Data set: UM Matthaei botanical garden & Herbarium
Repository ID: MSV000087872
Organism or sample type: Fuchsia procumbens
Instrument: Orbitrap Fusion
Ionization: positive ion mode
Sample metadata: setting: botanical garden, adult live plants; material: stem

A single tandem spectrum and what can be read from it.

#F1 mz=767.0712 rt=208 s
mz=55.0246 ab=3; mz=106.1144 ab=3; mz=153.0179 ab=84 assignment=C7H5O4+; mz=185.0068 ab=5; mz=309.6945 ab=4; mz=337.1477 ab=8; mz=337.1843 ab=10; mz=434.9964 ab=9; mz=453.0081 ab=100; mz=471.0176 ab=10 assignment=C21H11O13+; mz=581.4268 ab=4; mz=596.3203 ab=4; mz=745.7939 ab=6
Identity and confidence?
The ion is C34H23O21+. Class: Tannins. (p = 0.98)
